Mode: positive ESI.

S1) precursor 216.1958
87.0431:3 C4H7O2+ | 156.1747:15 C10H22N+ | 170.1533:5 C10H20NO+ | 174.1854:64 C10H24NO+ | 175.1894:7 | 188.1628:12 | 198.1841:10 C12H24NO+ | 216.1954:100 C12H26NO2+ precursor
Interpretation: C12H26NO2+; most likely C12H25NO2 as [M+H]+. No structure assigned. Likely class: Carboxylic acids and derivatives. tR 272 s.
Ranked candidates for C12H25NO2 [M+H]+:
- CCCCCCCCN(CCO)C(C)=O (in silico) (0.20)
- something else (0.80)

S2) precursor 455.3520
119.0844:4 C9H11+ | 121.0987:2 | 135.1135:3 | 143.1088:3 | 159.1199:3 | 171.1140:3 | 171.1378:5 C10H19O2+ | 185.1367:2 | 187.1451:4 | 217.1567:3 | 227.1775:4 C17H23+ | 253.1232:4 | 277.2156:3 C18H29O2+ | 295.2393:3 | 303.2255:5 | 315.2346:2 | 435.2276:3 | 437.3405:30 C30H45O2+ | 438.3464:13 | 453.1863:4 | 453.2523:3 | 455.3514:100 C30H47O3+ precursor
Interpretation: Composition C30H47O3+; not identified further. tR 308 s.
Ranked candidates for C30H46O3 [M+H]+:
- Ganoderic Acid Y, CC(=CCCC(C)C1CCC2(C)C3=CCC4C(C)(CCC(O)C4(C)C)C3=CCC12C)C(=O)O (0.14)
- Ananosic acid A, CC(=CCCC(C)C1=C2C(C)CC3C(=CCC4C(C)(C)C(O)CCC34C)C2(C)CC1)C(=O)O (0.07)
- something else (0.79)

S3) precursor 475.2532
91.0532:7 C7H7+ | 119.0850:20 C9H11+ | 133.1005:14 | 147.1147:7 | 175.1477:100 C13H19+ | 176.1504:15 | 235.1669:4 | 355.2060:5 | 415.2319:12 C21H35O8+ | 416.2338:6
Interpretation: Composition C23H39O10+; not identified further. This ion alone may not settle the call. tR 328 s.

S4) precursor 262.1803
123.1160:2 C9H15+ | 173.0845:2 | 186.0908:2 | 190.0591:3 | 201.1134:3 | 214.1196:3 | 229.1468:21 C15H19NO+• | 230.1497:5 | 244.1681:47 C16H22NO+ | 245.1707:7 | 262.1797:100 C16H24NO2+ precursor
Interpretation: C16H24NO2+; most likely C16H23NO2 as [M+H]+. No structure assigned. tR 337 s.

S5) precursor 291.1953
203.1065:7 C13H15O2+ | 217.1580:3 C15H21O+ | 219.1385:4 C14H19O2+ | 233.1521:13 C15H21O2+ | 249.1839:79 C16H25O2+ | 250.1875:9 | 291.1953:100 C18H27O3+ precursor
Interpretation: Composition C18H27O3+; not identified further. tR 341 s.
Ranked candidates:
- COC(=O)CC(O)c1cc(C(C)(C)C)c(O)c(C(C)(C)C)c1 as [M+H-H2O]+ (0.08)
- 1-(3,5-ditert-butyl-4-hydroxyphenyl)butane-1,3-dione, CC(=O)CC(=O)c1cc(C(C)(C)C)c(O)c(C(C)(C)C)c1 as [M+H]+ (0.05)
- something else (0.87)

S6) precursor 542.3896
85.0998:6 | 89.0585:12 | 103.0378:36 C4H7O3+ | 103.0756:4 C5H11O2+ | 133.0853:8 | 147.0683:8 | 177.1129:5 | 185.1305:4 | 185.1867:8 | 191.0949:4 C11H13NO2+• | 207.1230:4 C9H19O5+ | 229.2164:13 C14H29O2+ | 235.1185:8 C10H19O6+ | 245.1502:5 | 273.2445:11 C19H31N+• | 323.1701:4 | 339.1978:5 | 385.2105:10 | 489.3381:7 C26H49O8+ | 525.3644:27 C26H53O10+ | 526.3615:9 | 542.3904:100 C26H56NO10+ precursor
Interpretation: Composition C26H56NO10+; not identified further. tR 356 s.

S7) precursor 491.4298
85.1008:18 C6H13+ | 89.0595:57 | 91.0759:8 | 97.1007:7 C7H13+ | 127.1490:5 | 133.0856:70 | 134.0890:10 | 139.1489:5 | 141.1664:4 | 177.1116:27 | 178.1165:7 | 183.2051:4 | 221.1369:5 | 239.1480:52 C10H23O6+ | 253.2932:6 | 311.2918:16 | 341.3392:12 | 385.3688:6 | 386.2640:4 | 447.4111:6 | 489.3242:4 | 491.4306:100 C28H59O6+ precursor
Interpretation: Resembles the [M+H]+ spectrum of Laureth-5 (CCCCCCCCCCCCOCCOCCOCCOCCOCCO, m/z 407.3367); the precursor differs by +C6H12. Likely C28H58O6, observed as [M+H]+. The formula is firmer than the structure. tR 510 s.

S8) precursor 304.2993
91.0540:89 C7H7+ | 168.0408:35 | 212.2374:100 C14H30N+ | 304.2981:91 C21H38N+ precursor
Interpretation: Composition C21H38N+; not identified further. Likely class: Benzene and substituted derivatives. tR 623 s.

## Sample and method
Source: Homo sapiens
Instrument: maXis
Study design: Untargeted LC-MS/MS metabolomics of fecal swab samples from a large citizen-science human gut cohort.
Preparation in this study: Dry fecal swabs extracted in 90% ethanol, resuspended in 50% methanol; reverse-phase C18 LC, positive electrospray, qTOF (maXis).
Material: feces
Clinical group: unhealthy (not otherwise specified)
Extract: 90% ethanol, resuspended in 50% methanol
Dataset: AmericanGut3K dataset
Accession: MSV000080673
